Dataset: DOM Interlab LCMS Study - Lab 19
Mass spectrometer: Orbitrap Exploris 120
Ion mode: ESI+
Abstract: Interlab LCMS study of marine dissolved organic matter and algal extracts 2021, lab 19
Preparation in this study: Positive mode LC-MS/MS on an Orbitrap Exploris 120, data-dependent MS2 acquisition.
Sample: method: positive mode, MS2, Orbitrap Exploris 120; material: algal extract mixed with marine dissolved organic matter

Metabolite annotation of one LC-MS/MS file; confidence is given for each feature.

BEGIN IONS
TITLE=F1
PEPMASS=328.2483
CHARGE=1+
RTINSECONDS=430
81.0699 5
95.0855 16
98.0600 5
98.0964 13
99.0804 5
112.1120 5 C7H14N+
123.0804 19
140.1070 43 C8H14NO+
141.0910 28
158.1176 98 C8H16NO2+
176.1281 52 C8H18NO3+
202.0777 8
311.2217 12
328.2483 100 C18H34NO4+ (precursor)
END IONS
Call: Level 3: C18H33NO4 | [M+H]+ | O1C(=O)CC(O)C(CC(C)C)NC(=O)CCCCCCCC1C or isomer

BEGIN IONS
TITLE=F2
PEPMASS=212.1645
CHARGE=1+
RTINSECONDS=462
67.0542 13 C5H7+
69.0699 31 C5H9+
81.0699 25 C6H9+
83.0855 44 C6H11+
93.0698 20 C7H9+
97.0648 14 C6H9O+
100.0756 13
107.0855 18 C8H11+
149.1325 62 C11H17+
166.1590 71 C11H20N+
167.1430 24 C11H19O+
184.1696 19
202.0777 19
212.1644 100 C12H22NO2+ (precursor)
END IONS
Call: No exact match. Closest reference: Dodecanedioic acid, O=C(O)CCCCCCCCCCC(=O)O ([M+H-H2O]+ 213.1485), shifted by -0.9840 (+HN -O). That gives C12H22NO2+. The formula is firmer than the structure.

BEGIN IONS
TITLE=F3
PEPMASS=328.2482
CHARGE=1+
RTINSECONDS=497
81.0699 3
95.0855 5
99.0804 5
123.0804 4
135.1168 3 C10H15+
140.1070 33 C8H14NO+
141.0910 5
158.1176 100 C8H16NO2+
172.1332 14
176.1281 55 C8H18NO3+
202.0777 4
310.2378 13 C18H32NO3+
328.2483 33 C18H34NO4+ (precursor)
END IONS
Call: [M+H]+ of C18H33NO4; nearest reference C1CCCC(=O)NC(CC(C)C)C(O)CC(=O)OC(C)CCC1, or a close isomer.

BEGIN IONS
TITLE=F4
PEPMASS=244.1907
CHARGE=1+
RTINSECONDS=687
55.0543 25 C4H7+
69.0699 40 C5H9+
81.0699 63 C6H9+
83.0855 82 C6H11+
93.0698 20 C7H9+
95.0855 38 C7H11+
97.0647 18 C6H9O+
97.1011 79 C7H13+
107.0855 30 C8H11+
111.0804 20 C7H11O+
121.1011 40
163.1481 100 C12H19+
181.1587 79 C12H21O+
226.1801 26 C13H24NO2+
END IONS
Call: Level 3: related to the [M+H]+ ion of Brassylic acid, O=C(O)CCCCCCCCCCCC(=O)O, with +HN -O (-0.9840 Da). So [M+H]+ of C13H25NO3. Suggests O replaced by NH (such as acid to amide). The formula is firmer than the structure.

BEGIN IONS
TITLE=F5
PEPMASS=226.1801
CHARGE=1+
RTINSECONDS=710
67.0542 32
81.0699 89 C6H9+
83.0855 41 C6H11+
93.0698 34 C7H9+
95.0855 81 C7H11+
107.0855 55 C8H11+
121.1011 29
131.0855 31 C10H11+
163.1481 51 C12H19+
173.1325 71 C13H17+
180.1747 47 C12H22N+
191.1430 21 C13H19O+
209.1536 25 C13H21O2+
226.1801 100 C13H24NO2+ (precursor)
END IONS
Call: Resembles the [M+H-H2O]+ spectrum of Brassylic acid (O=C(O)CCCCCCCCCCCC(=O)O, m/z 227.1642); the precursor differs by +HN -O. That gives C13H24NO2+. Suggests O replaced by NH (such as acid to amide). The link is tentative.

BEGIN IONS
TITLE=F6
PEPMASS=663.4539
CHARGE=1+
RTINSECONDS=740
123.0416 4
202.0777 4
283.2632 6
284.2667 3
327.0781 10
383.1408 26 C22H24O4P+
439.2033 53 C26H32O4P+
495.2659 100 C30H40O4P+
496.2695 4
551.3286 60 C34H48O4P+
607.3911 42 C38H56O4P+
663.4523 14 C42H64O4P+ (precursor)
END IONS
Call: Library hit: Tris(2,4-di-tert-butylphenyl)phosphate; C42H63O4P; [M+H]+; CC(C)(C)c1cc(C(C)(C)C)ccc1OP(=O)(Oc1ccc(C(C)(C)C)cc1C(C)(C)C)Oc1ccc(C(C)(C)C)cc1C(C)(C)C.

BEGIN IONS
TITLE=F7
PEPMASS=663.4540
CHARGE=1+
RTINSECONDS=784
123.0416 5
202.0777 4
327.0781 9
383.1408 27 C22H24O4P+
439.2033 54 C26H32O4P+
495.2659 100 C30H40O4P+
496.2693 3
551.3286 58 C34H48O4P+
607.3911 44 C38H56O4P+
663.4527 14 C42H64O4P+ (precursor)
END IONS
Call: Putatively Tris(2,4-di-tert-butylphenyl)phosphate (C42H63O4P, [M+H]+): CC(C)(C)c1ccc(OP(=O)(Oc2ccc(C(C)(C)C)cc2C(C)(C)C)Oc2ccc(C(C)(C)C)cc2C(C)(C)C)c(C(C)(C)C)c1
